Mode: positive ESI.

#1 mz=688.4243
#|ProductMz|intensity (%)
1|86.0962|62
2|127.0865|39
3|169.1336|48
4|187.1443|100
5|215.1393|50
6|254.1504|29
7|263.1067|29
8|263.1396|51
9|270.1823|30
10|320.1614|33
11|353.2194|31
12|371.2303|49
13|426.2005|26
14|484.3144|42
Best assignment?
Ion C31H58N7O10+, likely [M+H]+ of C31H57N7O10; structure open. Observed at 268 s.
Assigned peaks: 86.0962 C5H12N+; 127.0865 C6H11N2O+; 169.1336 C9H17N2O+; 187.1443 C9H19N2O2+; 215.1393 C10H19N2O3+; 254.1504 C12H20N3O3+; 263.1067 C18H15O2+; 263.1396 C14H19N2O3+; 270.1823 C13H24N3O3+; 353.2194 C17H29N4O4+; 426.2005 C20H30N2O8+•; 484.3144 C23H42N5O6+

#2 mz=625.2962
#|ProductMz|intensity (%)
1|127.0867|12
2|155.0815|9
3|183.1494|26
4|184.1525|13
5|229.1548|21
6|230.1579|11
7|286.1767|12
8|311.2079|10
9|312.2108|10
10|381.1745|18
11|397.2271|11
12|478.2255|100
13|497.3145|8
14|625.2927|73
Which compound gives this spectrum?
Ion C29H42N6NaO8+, likely [M+Na]+ of C29H42N6O8; structure open. This ion alone may not settle the call. Observed at 269 s.
Assigned peaks: 127.0867 C6H11N2O+; 155.0815 C7H11N2O2+; 183.1494 C10H19N2O+; 229.1548 C11H21N2O3+; 230.1579 C7H21N5NaO2+; 286.1767 C13H24N3O4+; 397.2271 C27H29N2O+; 478.2255 C20H33N5NaO7+; 497.3145 C28H41N4O4+; 625.2927 precursor

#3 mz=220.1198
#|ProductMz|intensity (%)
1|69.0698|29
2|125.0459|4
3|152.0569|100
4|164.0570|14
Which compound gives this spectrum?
The ion is C10H14N5O+. Observed at 270 s.
Assigned peaks: 69.0698 C5H9+; 125.0459 C4H5N4O+ (C6H9N lost); 152.0569 C5H6N5O+ (C5H8 lost); 164.0570 C6H6N5O+ (C4H8 lost)

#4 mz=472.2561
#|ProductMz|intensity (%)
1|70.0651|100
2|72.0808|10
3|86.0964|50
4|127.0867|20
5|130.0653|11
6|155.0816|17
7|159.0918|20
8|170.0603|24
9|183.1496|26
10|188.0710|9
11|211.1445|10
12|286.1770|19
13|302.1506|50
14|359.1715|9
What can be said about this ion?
Ion C24H34N5O5+, likely [M+H]+ of C24H33N5O5; structure open. Observed at 271 s.
Assigned peaks: 70.0651 C4H8N+; 72.0808 C4H10N+; 86.0964 C5H12N+; 127.0867 C6H11N2O+; 130.0653 C9H8N+; 155.0816 C7H11N2O2+; 159.0918 C10H11N2+; 170.0603 C11H8NO+; 183.1496 C10H19N2O+; 188.0710 C11H10NO2+; 211.1445 C11H19N2O2+; 286.1770 C13H24N3O4+; 302.1506 C16H20N3O3+; 359.1715 C18H23N4O4+
Ranked candidates for C24H33N5O5 [M+H]+: CC(C)CC(N)C(=O)NCC(=O)N1CCCC1C(=O)NC(Cc1c[nH]c2ccccc12)C(=O)O (in silico), p=0.17; CCC(C)C(N)C(=O)NCC(=O)N1CCCC1C(=O)NC(Cc1c[nH]c2ccccc12)C(=O)O (in silico), p=0.03; other, p=0.80

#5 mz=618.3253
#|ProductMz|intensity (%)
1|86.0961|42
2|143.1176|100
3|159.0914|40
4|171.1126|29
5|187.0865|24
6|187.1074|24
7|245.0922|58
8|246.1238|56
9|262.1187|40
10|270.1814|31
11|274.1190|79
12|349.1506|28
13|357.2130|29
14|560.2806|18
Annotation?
Ion C29H44N7O8+, likely [M+H]+ of C29H43N7O8; structure open. Likely class: Polypeptides. Observed at 274 s.
Assigned peaks: 86.0961 C5H12N+; 143.1176 C7H15N2O+; 159.0914 C10H11N2+; 171.1126 C8H15N2O2+; 187.0865 C11H11N2O+; 187.1074 C8H15N2O3+; 245.0922 C13H13N2O3+; 246.1238 C13H16N3O2+; 262.1187 C13H16N3O3+; 270.1814 C13H24N3O3+; 274.1190 C14H16N3O3+; 349.1506 C16H21N4O5+; 357.2130 C16H29N4O5+; 560.2806 C26H38N7O7+ (C3H6O lost)

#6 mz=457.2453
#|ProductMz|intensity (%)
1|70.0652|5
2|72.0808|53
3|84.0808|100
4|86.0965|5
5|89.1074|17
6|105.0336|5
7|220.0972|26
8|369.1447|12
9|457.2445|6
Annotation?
Ion C24H33N4O5+, likely [M+H]+ of C24H32N4O5; structure open. Likely class: Benzene and substituted derivatives. Observed at 275 s.
Assigned peaks: 70.0652 C4H8N+; 72.0808 C4H10N+; 84.0808 C5H10N+; 86.0965 C5H12N+; 89.1074 C4H13N2+; 105.0336 C7H5O+; 220.0972 C12H14NO3+; 369.1447 C20H21N2O5+ (C4H12N2 lost); 457.2445 precursor

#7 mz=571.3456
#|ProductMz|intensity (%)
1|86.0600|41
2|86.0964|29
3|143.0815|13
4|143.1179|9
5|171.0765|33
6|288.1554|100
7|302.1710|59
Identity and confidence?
Ion C26H47N6O8+, likely [M+H]+ of C26H46N6O8; structure open. Observed at 275 s.
Assigned peaks: 86.0600 C4H8NO+; 86.0964 C5H12N+; 143.0815 C6H11N2O2+; 143.1179 C7H15N2O+; 171.0765 C7H11N2O3+; 288.1554 C12H22N3O5+; 302.1710 C13H24N3O5+

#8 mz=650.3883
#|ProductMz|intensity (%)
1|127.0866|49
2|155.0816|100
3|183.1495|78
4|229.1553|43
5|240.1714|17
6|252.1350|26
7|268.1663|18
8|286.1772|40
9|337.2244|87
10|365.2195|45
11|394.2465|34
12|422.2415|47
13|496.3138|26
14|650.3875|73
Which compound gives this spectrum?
Ion C31H52N7O8+, likely [M+H]+ of C31H51N7O8; structure open. Observed at 276 s.
Assigned peaks: 127.0866 C6H11N2O+; 155.0816 C7H11N2O2+; 183.1495 C10H19N2O+; 229.1553 C11H21N2O3+; 240.1714 C12H22N3O2+; 252.1350 C12H18N3O3+; 268.1663 C13H22N3O3+; 337.2244 C17H29N4O3+; 365.2195 C18H29N4O4+; 496.3138 C24H42N5O6+; 650.3875 precursor

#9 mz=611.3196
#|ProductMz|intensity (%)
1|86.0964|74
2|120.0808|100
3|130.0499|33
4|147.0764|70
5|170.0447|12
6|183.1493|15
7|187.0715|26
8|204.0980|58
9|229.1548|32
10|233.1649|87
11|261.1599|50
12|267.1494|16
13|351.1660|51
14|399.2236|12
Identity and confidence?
Ion C31H43N6O7+, likely [M+H]+ of C31H42N6O7; structure open. Observed at 277 s.
Assigned peaks: 86.0964 C5H12N+; 120.0808 C8H10N+; 130.0499 C5H8NO3+; 147.0764 C5H11N2O3+; 170.0447 C7H8NO4+; 183.1493 C10H19N2O+; 187.0715 C7H11N2O4+; 204.0980 C7H14N3O4+; 229.1548 C11H21N2O3+; 233.1649 C14H21N2O+; 261.1599 C15H21N2O2+; 267.1494 C17H19N2O+; 351.1660 C16H23N4O5+; 399.2236 C18H31N4O6+

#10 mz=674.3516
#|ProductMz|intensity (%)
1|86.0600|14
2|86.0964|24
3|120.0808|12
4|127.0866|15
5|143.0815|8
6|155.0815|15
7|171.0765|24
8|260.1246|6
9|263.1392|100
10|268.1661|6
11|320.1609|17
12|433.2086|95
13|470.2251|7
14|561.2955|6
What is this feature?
Ion C32H48N7O9+, likely [M+H]+ of C32H47N7O9; structure open. Observed at 277 s.
Assigned peaks: 86.0600 C4H8NO+; 86.0964 C5H12N+; 120.0808 C8H10N+; 127.0866 C6H11N2O+; 143.0815 C6H11N2O2+; 155.0815 C7H11N2O2+; 171.0765 C7H11N2O3+; 263.1392 C14H19N2O3+; 268.1661 C13H22N3O3+; 433.2086 C21H29N4O6+; 470.2251 C20H32N5O8+

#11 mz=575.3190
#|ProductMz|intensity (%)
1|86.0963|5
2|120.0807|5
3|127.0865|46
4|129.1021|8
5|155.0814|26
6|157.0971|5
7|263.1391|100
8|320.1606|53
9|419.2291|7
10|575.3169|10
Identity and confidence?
Ion C28H43N6O7+, likely [M+H]+ of C28H42N6O7; structure open. Observed at 277 s.
Assigned peaks: 86.0963 C5H12N+; 120.0807 C8H10N+; 127.0865 C6H11N2O+; 129.1021 C6H13N2O+; 155.0814 C7H11N2O2+; 157.0971 C7H13N2O2+; 263.1391 C14H19N2O3+; 320.1606 C16H22N3O4+; 419.2291 C21H31N4O5+; 575.3169 precursor
Ranked candidates for C28H42N6O7 [M+H]+: CC(C)C(NC(=O)CN)C(=O)NC(C(=O)NCC(=O)N1CCCC1C(=O)NC(Cc1ccccc1)C(=O)O)C(C)C (in silico), p=0.13; CC(C)C(N)C(=O)NCC(=O)NC(C(=O)NCC(=O)N1CCCC1C(=O)NC(Cc1ccccc1)C(=O)O)C(C)C (in silico), p=0.04; other, p=0.83

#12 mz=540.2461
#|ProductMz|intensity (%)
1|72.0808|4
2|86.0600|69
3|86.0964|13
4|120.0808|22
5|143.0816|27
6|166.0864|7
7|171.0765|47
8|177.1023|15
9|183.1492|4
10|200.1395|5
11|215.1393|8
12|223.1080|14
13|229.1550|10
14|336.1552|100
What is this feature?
Ion C27H34N5O7+, likely [M+H]+ of C27H33N5O7; structure open. Observed at 278 s.
Assigned peaks: 72.0808 C4H10N+; 86.0600 C4H8NO+; 86.0964 C5H12N+; 120.0808 C8H10N+; 143.0816 C6H11N2O2+; 166.0864 C9H12NO2+; 171.0765 C7H11N2O3+; 177.1023 C10H13N2O+; 183.1492 C10H19N2O+; 200.1395 C9H18N3O2+; 215.1393 C10H19N2O3+; 223.1080 C11H15N2O3+; 229.1550 C11H21N2O3+; 336.1552 C16H22N3O5+

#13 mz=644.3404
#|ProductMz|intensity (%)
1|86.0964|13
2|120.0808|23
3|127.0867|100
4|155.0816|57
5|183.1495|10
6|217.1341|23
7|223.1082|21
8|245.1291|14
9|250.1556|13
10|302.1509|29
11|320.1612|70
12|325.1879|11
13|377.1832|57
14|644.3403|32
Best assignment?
The ion is C31H46N7O8+. This ion alone may not settle the call. Observed at 278 s.
Assigned peaks: 86.0964 C5H12N+; 120.0808 C8H10N+; 127.0867 C6H11N2O+; 155.0816 C7H11N2O2+; 183.1495 C10H19N2O+; 217.1341 C13H17N2O+; 223.1082 C11H15N2O3+; 245.1291 C14H17N2O2+; 250.1556 C13H20N3O2+; 302.1509 C16H20N3O3+; 325.1879 C15H25N4O4+; 377.1832 C18H25N4O5+; 644.3403 precursor

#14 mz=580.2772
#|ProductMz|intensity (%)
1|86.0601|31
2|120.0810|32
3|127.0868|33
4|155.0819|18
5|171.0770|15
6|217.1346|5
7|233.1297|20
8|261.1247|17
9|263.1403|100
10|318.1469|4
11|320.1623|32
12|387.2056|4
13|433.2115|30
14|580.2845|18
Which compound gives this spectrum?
Ion C30H38N5O7+, likely [M+H]+ of C30H37N5O7; structure open. Observed at 279 s.
Assigned peaks: 86.0601 C4H8NO+; 120.0810 C8H10N+; 127.0868 C6H11N2O+; 155.0819 C7H11N2O2+; 171.0770 C7H11N2O3+; 217.1346 C13H17N2O+; 263.1403 C14H19N2O3+; 433.2115 C26H29N2O4+
Ranked candidates for C30H37N5O7 [M+H]+: NC(Cc1ccccc1)C(=O)N1CC(O)CC1C(=O)NCC(=O)N1CCCC1C(=O)NC(Cc1ccccc1)C(=O)O (in silico), p=0.20; NC(Cc1ccccc1)C(=O)N1CCC(O)C1C(=O)NCC(=O)N1CCCC1C(=O)NC(Cc1ccccc1)C(=O)O (in silico), p=0.03; other, p=0.77

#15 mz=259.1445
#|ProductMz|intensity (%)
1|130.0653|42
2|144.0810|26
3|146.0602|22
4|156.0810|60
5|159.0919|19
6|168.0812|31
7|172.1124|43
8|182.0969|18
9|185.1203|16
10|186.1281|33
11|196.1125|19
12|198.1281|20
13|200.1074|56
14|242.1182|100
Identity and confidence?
The ion is C15H19N2O2+. Observed at 279 s.
Assigned peaks: 130.0653 C9H8N+; 144.0810 C10H10N+; 146.0602 C9H8NO+; 156.0810 C11H10N+; 159.0919 C10H11N2+; 168.0812 C12H10N+ (C3H9NO2 lost); 172.1124 C12H14N+ (C3H5NO2 lost); 182.0969 C13H12N+ (C2H7NO2 lost); 185.1203 C13H15N+•; 186.1281 C13H16N+ (C2H3NO2 lost); 196.1125 C14H14N+ (CH5NO2 lost); 198.1281 C14H16N+ (CH3NO2 lost); 200.1074 C13H14NO+ (C2H5NO lost); 242.1182 C15H16NO2+ (NH3 lost)

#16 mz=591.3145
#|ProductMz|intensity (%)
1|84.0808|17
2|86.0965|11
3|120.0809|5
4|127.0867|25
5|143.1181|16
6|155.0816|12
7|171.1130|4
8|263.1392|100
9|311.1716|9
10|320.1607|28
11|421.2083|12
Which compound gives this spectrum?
Ion C28H43N6O8+, likely [M+H]+ of C28H42N6O8; structure open. Observed at 279 s.
Assigned peaks: 84.0808 C5H10N+; 86.0965 C5H12N+; 120.0809 C8H10N+; 127.0867 C6H11N2O+; 143.1181 C7H15N2O+; 155.0816 C7H11N2O2+; 171.1130 C8H15N2O2+; 263.1392 C14H19N2O3+; 311.1716 C14H23N4O4+; 320.1607 C16H22N3O4+; 421.2083 C20H29N4O6+

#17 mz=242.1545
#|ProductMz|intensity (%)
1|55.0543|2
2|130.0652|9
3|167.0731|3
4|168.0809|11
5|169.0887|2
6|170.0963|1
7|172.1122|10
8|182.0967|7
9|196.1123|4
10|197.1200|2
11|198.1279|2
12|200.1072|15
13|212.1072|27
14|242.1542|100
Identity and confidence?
The ion is C16H20NO+. Observed at 279 s.
Assigned peaks: 55.0543 C4H7+; 130.0652 C9H8N+; 167.0731 C12H9N+•; 168.0809 C12H10N+ (C4H10O lost); 170.0963 C12H12N+ (C4H8O lost); 172.1122 C12H14N+ (C4H6O lost); 182.0967 C13H12N+ (C3H8O lost); 196.1123 C14H14N+ (C2H6O lost); 198.1279 C14H16N+ (C2H4O lost); 200.1072 C13H14NO+ (C3H6 lost); 212.1072 C14H14NO+ (C2H6 lost); 242.1542 precursor

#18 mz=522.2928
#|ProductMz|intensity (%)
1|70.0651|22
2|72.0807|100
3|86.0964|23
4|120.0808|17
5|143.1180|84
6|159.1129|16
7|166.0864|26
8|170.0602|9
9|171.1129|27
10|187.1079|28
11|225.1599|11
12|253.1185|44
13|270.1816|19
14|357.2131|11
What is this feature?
Ion C25H40N5O7+, likely [M+H]+ of C25H39N5O7; structure open. Observed at 284 s.
Assigned peaks: 70.0651 C4H8N+; 72.0807 C4H10N+; 86.0964 C5H12N+; 120.0808 C8H10N+; 143.1180 C7H15N2O+; 159.1129 C7H15N2O2+; 166.0864 C9H12NO2+; 170.0602 C11H8NO+; 171.1129 C8H15N2O2+; 187.1079 C8H15N2O3+; 225.1599 C12H21N2O2+; 253.1185 C12H17N2O4+; 270.1816 C13H24N3O3+; 357.2131 C16H29N4O5+
Ranked candidates for C25H39N5O7 [M+H]+: CC(C)CC(NC(=O)CN)C(=O)NC(C(=O)NC(CO)C(=O)NC(Cc1ccccc1)C(=O)O)C(C)C (in silico), p=0.12; other, p=0.88

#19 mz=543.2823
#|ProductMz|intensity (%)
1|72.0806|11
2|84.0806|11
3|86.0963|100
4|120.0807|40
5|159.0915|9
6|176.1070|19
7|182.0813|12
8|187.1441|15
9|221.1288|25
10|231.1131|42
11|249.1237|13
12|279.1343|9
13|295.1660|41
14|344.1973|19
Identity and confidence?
Ion C28H39N4O7+, likely [M+H]+ of C28H38N4O7; structure open. Observed at 284 s.
Assigned peaks: 72.0806 C4H10N+; 84.0806 C5H10N+; 86.0963 C5H12N+; 120.0807 C8H10N+; 159.0915 C10H11N2+; 176.1070 C11H14NO+; 182.0813 C9H12NO3+; 187.1441 C9H19N2O2+; 221.1288 C12H17N2O2+; 231.1131 C13H15N2O2+; 249.1237 C13H17N2O3+; 279.1343 C14H19N2O4+; 295.1660 C15H23N2O4+; 344.1973 C19H26N3O3+
Ranked candidates for C28H38N4O7 [M+H]+: CC(C)CC(NC(=O)C(NC(=O)C(N)Cc1ccccc1)C(C)O)C(=O)NC(Cc1ccc(O)cc1)C(=O)O (in silico), p=0.11; other, p=0.89

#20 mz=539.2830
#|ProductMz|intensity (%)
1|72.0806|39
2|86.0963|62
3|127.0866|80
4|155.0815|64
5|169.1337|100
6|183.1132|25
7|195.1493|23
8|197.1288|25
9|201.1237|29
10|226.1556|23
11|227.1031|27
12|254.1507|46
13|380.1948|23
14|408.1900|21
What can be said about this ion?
Ion C24H39N6O8+, likely [M+H]+ of C24H38N6O8; structure open. Likely class: Carboxylic acids and derivatives. Observed at 285 s.
Assigned peaks: 72.0806 C4H10N+; 86.0963 C5H12N+; 127.0866 C6H11N2O+; 155.0815 C7H11N2O2+; 169.1337 C9H17N2O+; 183.1132 C9H15N2O2+; 195.1493 C11H19N2O+; 197.1288 C10H17N2O2+; 201.1237 C9H17N2O3+; 226.1556 C11H20N3O2+; 254.1507 C12H20N3O3+; 380.1948 C19H28N2O6+•

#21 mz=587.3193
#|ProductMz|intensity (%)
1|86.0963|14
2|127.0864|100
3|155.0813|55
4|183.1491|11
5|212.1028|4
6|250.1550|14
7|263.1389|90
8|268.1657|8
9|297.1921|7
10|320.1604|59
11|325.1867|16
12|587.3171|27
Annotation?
Ion C29H43N6O7+, likely [M+H]+ of C29H42N6O7; structure open. Likely class: Polypeptides. Observed at 286 s.
Assigned peaks: 86.0963 C5H12N+; 127.0864 C6H11N2O+; 155.0813 C7H11N2O2+; 183.1491 C10H19N2O+; 212.1028 C9H14N3O3+; 250.1550 C13H20N3O2+; 263.1389 C14H19N2O3+; 268.1657 C13H22N3O3+; 320.1604 C16H22N3O4+; 325.1867 C15H25N4O4+; 587.3171 precursor
Ranked candidates for C29H42N6O7 [M+H]+: CC(C)CC(NC(=O)C1CCCN1C(=O)CN)C(=O)NCC(=O)N1CCCC1C(=O)NC(Cc1ccccc1)C(=O)O (in silico), p=0.12; other, p=0.88

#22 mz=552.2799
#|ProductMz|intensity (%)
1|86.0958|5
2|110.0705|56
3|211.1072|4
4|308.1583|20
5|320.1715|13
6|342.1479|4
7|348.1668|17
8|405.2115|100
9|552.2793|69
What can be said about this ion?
Ion C27H39N5NaO6+, likely [M+Na]+ of C27H39N5O6; structure open. Observed at 286 s.
Assigned peaks: 86.0958 C5H12N+; 211.1072 C10H15N2O3+; 308.1583 C13H23N3NaO4+; 320.1715 C15H22N5O3+; 342.1479 C21H21NNaO2+; 348.1668 C16H22N5O4+; 405.2115 C18H30N4NaO5+; 552.2793 precursor

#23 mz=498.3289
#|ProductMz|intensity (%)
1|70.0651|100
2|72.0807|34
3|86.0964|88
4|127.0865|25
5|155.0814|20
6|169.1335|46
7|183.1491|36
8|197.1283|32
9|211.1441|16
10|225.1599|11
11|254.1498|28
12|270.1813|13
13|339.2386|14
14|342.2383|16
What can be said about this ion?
Ion C24H44N5O6+, likely [M+H]+ of C24H43N5O6; structure open. Likely class: Polypeptides. Observed at 287 s.
Assigned peaks: 70.0651 C4H8N+; 72.0807 C4H10N+; 86.0964 C5H12N+; 127.0865 C6H11N2O+; 155.0814 C7H11N2O2+; 169.1335 C9H17N2O+; 183.1491 C10H19N2O+; 197.1283 C10H17N2O2+; 211.1441 C11H19N2O2+; 225.1599 C12H21N2O2+; 254.1498 C12H20N3O3+; 270.1813 C13H24N3O3+; 339.2386 C17H31N4O3+; 342.2383 C17H32N3O4+

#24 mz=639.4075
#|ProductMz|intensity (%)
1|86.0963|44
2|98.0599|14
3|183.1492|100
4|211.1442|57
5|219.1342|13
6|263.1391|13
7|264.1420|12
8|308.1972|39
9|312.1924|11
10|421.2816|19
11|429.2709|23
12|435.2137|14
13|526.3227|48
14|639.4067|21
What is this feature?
Ion C31H55N6O8+, likely [M+H]+ of C31H54N6O8; structure open. Likely class: Polypeptides. Observed at 287 s.
Assigned peaks: 86.0963 C5H12N+; 98.0599 C5H8NO+; 183.1492 C10H19N2O+; 211.1442 C11H19N2O2+; 219.1342 C9H19N2O4+; 263.1391 C14H19N2O3+; 308.1972 C16H26N3O3+; 312.1924 C15H26N3O4+; 429.2709 C20H37N4O6+; 435.2137 C22H31N2O7+; 526.3227 C25H44N5O7+; 639.4067 precursor

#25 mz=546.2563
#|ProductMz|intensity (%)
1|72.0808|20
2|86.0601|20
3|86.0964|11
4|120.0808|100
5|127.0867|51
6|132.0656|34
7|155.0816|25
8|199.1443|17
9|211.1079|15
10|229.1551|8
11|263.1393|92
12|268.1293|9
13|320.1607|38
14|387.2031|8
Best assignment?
Ion C26H36N5O8+, likely [M+H]+ of C26H35N5O8; structure open. Observed at 287 s.
Assigned peaks: 72.0808 C4H10N+; 86.0601 C4H8NO+; 86.0964 C5H12N+; 120.0808 C8H10N+; 127.0867 C6H11N2O+; 132.0656 C5H10NO3+; 155.0816 C7H11N2O2+; 199.1443 C10H19N2O2+; 211.1079 C10H15N2O3+; 229.1551 C11H21N2O3+; 263.1393 C14H19N2O3+; 268.1293 C12H18N3O4+; 320.1607 C16H22N3O4+

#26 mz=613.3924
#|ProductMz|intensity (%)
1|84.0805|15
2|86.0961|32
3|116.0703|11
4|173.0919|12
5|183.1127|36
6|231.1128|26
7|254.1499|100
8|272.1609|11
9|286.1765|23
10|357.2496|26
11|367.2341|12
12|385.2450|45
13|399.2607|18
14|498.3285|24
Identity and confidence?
Ion C29H53N6O8+, likely [M+H]+ of C29H52N6O8; structure open. Observed at 288 s.
Assigned peaks: 84.0805 C5H10N+; 86.0961 C5H12N+; 116.0703 C5H10NO2+; 173.0919 C7H13N2O3+; 183.1127 C9H15N2O2+; 231.1128 C13H15N2O2+; 254.1499 C12H20N3O3+; 272.1609 C12H22N3O4+; 286.1765 C13H24N3O4+; 357.2496 C17H33N4O4+; 385.2450 C18H33N4O5+; 399.2607 C19H35N4O5+; 498.3285 C24H44N5O6+

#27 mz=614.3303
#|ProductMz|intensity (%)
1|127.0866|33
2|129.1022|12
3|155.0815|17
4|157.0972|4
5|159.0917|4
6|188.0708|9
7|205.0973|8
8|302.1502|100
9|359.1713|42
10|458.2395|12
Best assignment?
Ion C30H44N7O7+, likely [M+H]+ of C30H43N7O7; structure open. Observed at 289 s.
Assigned peaks: 127.0866 C6H11N2O+; 129.1022 C6H13N2O+; 155.0815 C7H11N2O2+; 157.0972 C7H13N2O2+; 159.0917 C10H11N2+; 188.0708 C11H10NO2+; 205.0973 C11H13N2O2+; 302.1502 C16H20N3O3+; 359.1713 C18H23N4O4+; 458.2395 C23H32N5O5+

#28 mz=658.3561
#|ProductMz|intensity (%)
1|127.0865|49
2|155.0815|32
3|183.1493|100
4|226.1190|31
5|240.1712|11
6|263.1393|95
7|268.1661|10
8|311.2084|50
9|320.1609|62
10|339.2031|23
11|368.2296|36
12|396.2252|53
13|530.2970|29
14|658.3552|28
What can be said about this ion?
Ion C32H48N7O8+, likely [M+H]+ of C32H47N7O8; structure open. Observed at 289 s.
Assigned peaks: 127.0865 C6H11N2O+; 155.0815 C7H11N2O2+; 183.1493 C10H19N2O+; 226.1190 C10H16N3O3+; 240.1712 C12H22N3O2+; 263.1393 C14H19N2O3+; 268.1661 C13H22N3O3+; 311.2084 C15H27N4O3+; 339.2031 C16H27N4O4+; 396.2252 C18H30N5O5+; 530.2970 C27H40N5O6+; 658.3552 precursor

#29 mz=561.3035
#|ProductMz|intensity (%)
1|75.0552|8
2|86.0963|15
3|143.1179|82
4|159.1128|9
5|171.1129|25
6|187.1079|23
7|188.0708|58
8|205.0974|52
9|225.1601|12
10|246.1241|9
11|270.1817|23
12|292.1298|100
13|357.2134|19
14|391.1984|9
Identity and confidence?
Ion C27H41N6O7+, likely [M+H]+ of C27H40N6O7; structure open. Observed at 289 s.
Assigned peaks: 75.0552 C2H7N2O+; 86.0963 C5H12N+; 143.1179 C7H15N2O+; 159.1128 C7H15N2O2+; 171.1129 C8H15N2O2+; 187.1079 C8H15N2O3+; 188.0708 C11H10NO2+; 205.0974 C11H13N2O2+; 225.1601 C12H21N2O2+; 246.1241 C13H16N3O2+; 270.1817 C13H24N3O3+; 292.1298 C14H18N3O4+; 357.2134 C16H29N4O5+; 391.1984 C19H27N4O5+

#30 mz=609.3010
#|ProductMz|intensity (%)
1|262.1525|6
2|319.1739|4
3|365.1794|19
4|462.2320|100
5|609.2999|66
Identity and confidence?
Ion C29H42N6NaO7+, likely [M+Na]+ of C29H42N6O7; structure open. Observed at 290 s.
Assigned peaks: 262.1525 C12H21N3NaO2+; 462.2320 C20H33N5NaO6+; 609.2999 precursor
Ranked candidates for C29H42N6O7 [M+Na]+: CC(C)CC(NC(=O)C1CCCN1C(=O)CN)C(=O)NCC(=O)N1CCCC1C(=O)NC(Cc1ccccc1)C(=O)O (in silico), p=0.05; CCC(C)C(NC(=O)C1CCCN1C(=O)CN)C(=O)NCC(=O)N1CCCC1C(=O)NC(Cc1ccccc1)C(=O)O (in silico), p=0.05; other, p=0.90

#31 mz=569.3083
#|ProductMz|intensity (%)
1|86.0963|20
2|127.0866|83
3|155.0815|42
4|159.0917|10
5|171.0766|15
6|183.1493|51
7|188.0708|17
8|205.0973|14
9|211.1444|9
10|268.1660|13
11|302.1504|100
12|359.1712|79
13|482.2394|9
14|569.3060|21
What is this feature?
Ion C29H41N6O6+, likely [M+H]+ of C29H40N6O6; structure open. Observed at 290 s.
Assigned peaks: 86.0963 C5H12N+; 127.0866 C6H11N2O+; 155.0815 C7H11N2O2+; 159.0917 C10H11N2+; 171.0766 C7H11N2O3+; 183.1493 C10H19N2O+; 188.0708 C11H10NO2+; 205.0973 C11H13N2O2+; 211.1444 C11H19N2O2+; 268.1660 C13H22N3O3+; 302.1504 C16H20N3O3+; 359.1712 C18H23N4O4+; 482.2394 C25H32N5O5+ (C4H9NO lost); 569.3060 precursor

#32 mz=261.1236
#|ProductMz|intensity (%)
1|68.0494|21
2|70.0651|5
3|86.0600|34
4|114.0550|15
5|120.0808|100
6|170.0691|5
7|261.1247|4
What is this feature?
Tentative: cyclo(Phe-4-Hyp) (C14H16N2O3, [M+H]+), O=C1NC(Cc2ccccc2)C(=O)N2CC(O)CC12, or a close isomer. Observed at 291 s.
Assigned peaks: 68.0494 C4H6N+; 70.0651 C4H8N+; 86.0600 C4H8NO+; 114.0550 C5H8NO2+; 120.0808 C8H10N+; 261.1247 precursor

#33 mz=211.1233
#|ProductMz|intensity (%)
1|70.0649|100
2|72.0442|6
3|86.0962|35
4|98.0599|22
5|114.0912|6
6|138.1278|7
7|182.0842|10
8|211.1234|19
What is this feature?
Ion C14H15N2+, likely [M+H]+ of C14H14N2; structure open. Observed at 291 s.
Assigned peaks: 70.0649 C4H8N+; 211.1234 precursor
Ranked candidates for C14H14N2 [M+H]+: 1-propyl-9H-pyrido[3,4-b]indole, CCCc1nccc2c1[nH]c1ccccc12, p=0.27; 3-Amino-9-ethylcarbazole, CCn1c2ccccc2c2cc(N)ccc21, p=0.26; other, p=0.47

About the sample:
Sample origin: Burkholderia
MS platform: Orbitrap ID-X
Preparation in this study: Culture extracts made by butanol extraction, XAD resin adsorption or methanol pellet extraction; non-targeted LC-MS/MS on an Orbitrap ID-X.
Method: Orbitrap ID-X LC-MS/MS
Medium: 2S4G
Extract: butanol
Dataset: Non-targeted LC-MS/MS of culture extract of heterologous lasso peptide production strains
